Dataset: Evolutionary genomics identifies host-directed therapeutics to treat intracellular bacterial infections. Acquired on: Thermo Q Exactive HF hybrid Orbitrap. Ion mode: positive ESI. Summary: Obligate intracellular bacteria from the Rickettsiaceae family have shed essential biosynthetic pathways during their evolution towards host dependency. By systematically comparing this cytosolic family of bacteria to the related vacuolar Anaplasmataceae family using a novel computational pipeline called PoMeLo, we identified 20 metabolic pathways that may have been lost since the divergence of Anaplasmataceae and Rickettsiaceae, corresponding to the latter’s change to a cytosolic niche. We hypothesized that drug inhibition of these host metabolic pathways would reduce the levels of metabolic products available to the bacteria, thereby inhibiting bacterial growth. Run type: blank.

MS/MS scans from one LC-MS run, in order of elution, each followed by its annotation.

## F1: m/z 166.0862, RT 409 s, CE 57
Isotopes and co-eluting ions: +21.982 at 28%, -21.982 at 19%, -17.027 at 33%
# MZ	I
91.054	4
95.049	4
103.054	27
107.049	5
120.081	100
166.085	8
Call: Phenylalanine, NC(Cc1ccccc1)C(=O)O; C9H11NO2, [M+H]+. No standard was run. Likely class: Carboxylic acids and derivatives. Confidence 0.95.
Structure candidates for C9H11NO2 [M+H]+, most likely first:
Phenylalanine, NC(Cc1ccccc1)C(=O)O: 95%
none of these: 5%

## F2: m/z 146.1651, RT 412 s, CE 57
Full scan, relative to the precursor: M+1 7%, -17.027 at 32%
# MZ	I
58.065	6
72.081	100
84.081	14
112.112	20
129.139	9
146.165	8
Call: Neutral formula C7H19N3 ([M+H]+); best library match spermidine, SMILES NCCCCNCCCN. Class: Organic nitrogen compounds > Organonitrogen compounds.

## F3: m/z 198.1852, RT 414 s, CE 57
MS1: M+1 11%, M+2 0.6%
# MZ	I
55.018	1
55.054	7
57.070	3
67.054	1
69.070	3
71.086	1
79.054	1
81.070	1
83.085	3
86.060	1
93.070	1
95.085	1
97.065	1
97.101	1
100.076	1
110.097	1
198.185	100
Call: The ion is C12H24NO+. Confidence 1.00.

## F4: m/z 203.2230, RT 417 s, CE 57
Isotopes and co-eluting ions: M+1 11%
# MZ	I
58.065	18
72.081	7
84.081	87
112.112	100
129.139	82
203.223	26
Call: Neutral formula C10H26N4 ([M+H]+); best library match Spermine, SMILES C(CCNCCCN)CNCCCN. Class: Organic nitrogen compounds > Organonitrogen compounds.

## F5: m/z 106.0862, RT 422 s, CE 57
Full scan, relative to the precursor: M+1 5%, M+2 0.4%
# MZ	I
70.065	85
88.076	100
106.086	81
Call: The ion is C4H12NO2+. Confidence 0.99.
Structure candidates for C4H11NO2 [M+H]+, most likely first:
Diethanolamine, OCCNCCO: 14%
1-[hydroxy(methyl)amino]propan-2-ol, CC(O)CN(C)O: 7%
1-aminobutane-1,3-diol, CC(O)CC(N)O: 5%
1-(methylamino)propane-2,2-diol, CNCC(C)(O)O: 4%
none of these: 70%

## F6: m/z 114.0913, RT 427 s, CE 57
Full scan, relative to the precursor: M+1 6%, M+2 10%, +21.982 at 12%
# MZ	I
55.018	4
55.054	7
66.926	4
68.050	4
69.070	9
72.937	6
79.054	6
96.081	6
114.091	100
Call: The ion is C6H12NO+. Confidence 1.00.

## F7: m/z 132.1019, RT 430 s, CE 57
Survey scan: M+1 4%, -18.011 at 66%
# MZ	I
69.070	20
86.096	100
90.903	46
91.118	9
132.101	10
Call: Ion C6H14NO2+, likely [M+H]+ of C6H13NO2; structure open. Likely class: Carboxylic acids and derivatives. Confidence 0.91.
Structure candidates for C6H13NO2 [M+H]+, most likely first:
Leucine, CC(C)CC(N)C(=O)O: 27%
Isoleucine, CCC(C)C(N)C(=O)O: 6%
Norleucine, CCCCC(N)C(=O)O: 6%
none of these: 61%

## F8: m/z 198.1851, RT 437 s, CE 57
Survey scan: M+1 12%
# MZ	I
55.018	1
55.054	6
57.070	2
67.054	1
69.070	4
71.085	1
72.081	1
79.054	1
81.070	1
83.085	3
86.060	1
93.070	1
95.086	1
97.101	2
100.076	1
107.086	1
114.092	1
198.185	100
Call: Azacyclotridecan-2-one, C12H23NO, [M+H]+, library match (level 2). SMILES O=C1CCCCCCCCCCCN1 Ambiguous: N-Octyl-2-pyrrolidone (CCCCCCCCN1CCCC1=O) fits too.
